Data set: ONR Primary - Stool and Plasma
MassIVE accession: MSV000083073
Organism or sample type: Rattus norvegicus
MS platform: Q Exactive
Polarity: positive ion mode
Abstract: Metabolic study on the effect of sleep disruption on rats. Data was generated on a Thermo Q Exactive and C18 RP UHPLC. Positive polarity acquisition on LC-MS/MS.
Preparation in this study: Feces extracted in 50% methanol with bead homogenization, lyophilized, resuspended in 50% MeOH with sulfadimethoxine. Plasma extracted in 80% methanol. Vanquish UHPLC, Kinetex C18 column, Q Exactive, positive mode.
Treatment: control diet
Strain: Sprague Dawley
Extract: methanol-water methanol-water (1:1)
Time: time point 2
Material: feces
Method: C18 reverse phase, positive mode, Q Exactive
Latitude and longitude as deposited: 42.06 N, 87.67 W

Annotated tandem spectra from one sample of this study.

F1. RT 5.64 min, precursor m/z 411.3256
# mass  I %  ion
81.071  12  C6H9+
95.086  14  C7H11+
105.071  9  C8H9+
109.101  10  C8H13+
121.101  9  C9H13+
135.081  15  C9H11O+
135.116  8  C10H15+
145.101  7  C11H13+
159.117  13  C12H15+
161.096  17  C11H13O+
173.132  12  C13H17+
175.112  100  C12H15O+
187.112  8  C13H15O+
189.128  13  C13H17O+
211.148  11  C16H19+
245.191  8
273.184  14
411.324  24  precursor
Result: Ion formula C28H43O2+; adduct and structure open. Likely class: Prenol lipids. (p = 1.00)

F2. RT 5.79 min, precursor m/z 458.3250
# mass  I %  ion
70.066  3  C4H8N+
81.070  2  C6H9+
95.086  2  C7H11+
107.086  2  C8H11+
121.101  2  C9H13+
127.112  2  C8H15O+
145.101  3  C11H13+
147.117  3  C11H15+
149.096  7  C10H13O+
159.117  3  C12H15+
161.132  3  C12H17+
197.132  2  C15H17+
396.325  2
416.285  6
417.288  2
440.315  18  C28H42NO3+ (H2O lost)
441.307  4
458.326  100  precursor
Result: Ion formula C28H44NO4+; adduct and structure open. (p = 0.99)

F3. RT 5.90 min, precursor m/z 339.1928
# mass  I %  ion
321.182  100  C20H26NaO2+ (H2O lost)
321.258  3
322.186  11
339.193  19  precursor
Result: C20H28NaO3+; most likely C20H28O3 as [M+Na]+. No structure assigned. (p = 0.91).
Possible structures for C20H28O3 [M+Na]+ (probability): CC(C)(O)c1ccc2c(c1)CCC1C(C)(C(=O)O)CCCC21C (0.46); CC(C)c1ccc2c(c1)C(O)CC1C(C)(C(=O)O)CCCC21C (0.10); something else (0.44)

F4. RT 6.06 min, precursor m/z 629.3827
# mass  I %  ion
62.044  3
140.068  7
187.112  51  C13H15O+
269.190  8  C19H25O+
288.718  5
293.908  5
315.195  100  C20H27O3+
316.197  13
370.238  5
Result: Ion formula C40H53O6+; adduct and structure open. Likely class: Prenol lipids. (p = 0.96)

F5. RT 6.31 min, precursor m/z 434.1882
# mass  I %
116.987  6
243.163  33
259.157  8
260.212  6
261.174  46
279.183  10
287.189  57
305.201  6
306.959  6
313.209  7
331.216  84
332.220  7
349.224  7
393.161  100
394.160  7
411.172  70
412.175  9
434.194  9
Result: Unknown.

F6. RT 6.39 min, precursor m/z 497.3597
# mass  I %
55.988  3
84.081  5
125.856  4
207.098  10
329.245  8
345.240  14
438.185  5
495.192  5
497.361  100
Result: No confident match or formula.

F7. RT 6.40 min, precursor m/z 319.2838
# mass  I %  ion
57.071  32  C4H9+
71.086  28  C5H11+
85.102  19  C6H13+
89.060  100
107.071  7  C4H11O3+
133.086  14
151.096  22  C6H15O4+
Result: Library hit: Triethylene Glycol Monododecyl Ether; C18H38O4; [M+H]+; CCCCCCCCCCCCOCCOCCOCCO. Chain isomers are possible.

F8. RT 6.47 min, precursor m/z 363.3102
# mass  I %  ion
57.071  28  C4H9+
71.086  27  C5H11+
73.065  3  C4H9O+
85.102  17  C6H13+
89.060  100
90.063  2
97.102  2  C7H13+
99.117  3  C7H15+
107.071  8  C4H11O3+
133.086  33
151.097  5  C6H15O4+
177.112  6
195.123  14  C8H19O5+
363.309  4  precursor
Result: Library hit: 3,6,9,12-Tetraoxatetracosan-1-ol; C20H42O5; [M+H]+; CCCCCCCCCCCCOCCOCCOCCOCCO. The spectrum does not place double bonds or branches.

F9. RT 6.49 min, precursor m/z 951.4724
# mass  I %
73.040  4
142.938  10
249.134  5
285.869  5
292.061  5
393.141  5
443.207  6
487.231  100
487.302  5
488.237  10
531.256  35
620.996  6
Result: Unassigned.

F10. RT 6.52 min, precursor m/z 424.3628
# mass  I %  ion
57.071  23  C4H9+
69.071  5  C5H9+
71.086  26  C5H11+
83.086  4
85.102  19  C6H13+
89.060  100
95.086  4
97.102  5  C7H13+
107.070  5  C4H11O3+
111.117  4
133.086  43
149.096  5  C10H13O+
165.091  13  C10H13O2+
177.112  9
239.149  12  C10H23O6+
257.248  5
322.310  43  C21H40NO+
407.336  20  C22H47O6+ (NH3 lost)
Result: Ion formula C22H50NO6+; adduct and structure open. Likely class: Organooxygen compounds. (p = 1.00)

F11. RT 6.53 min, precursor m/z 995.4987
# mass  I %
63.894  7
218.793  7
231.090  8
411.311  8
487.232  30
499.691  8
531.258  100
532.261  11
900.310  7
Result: Not annotated.

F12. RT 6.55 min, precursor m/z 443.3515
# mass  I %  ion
57.071  8  C4H9+
69.070  11  C5H9+
81.070  13  C6H9+
95.086  15  C7H11+
97.065  6  C6H9O+
99.917  4
106.104  5
107.085  6  C8H11+
109.102  11  C8H13+
121.101  8  C9H13+
123.117  7  C9H15+
135.117  6  C10H15+
142.939  19
149.096  100  C10H13O+
159.118  5  C12H15+
165.091  32  C10H13O2+
403.162  6
443.352  14  precursor
Result: Ion formula C29H47O3+; adduct and structure open. Likely class: Prenol lipids. (p = 0.99)
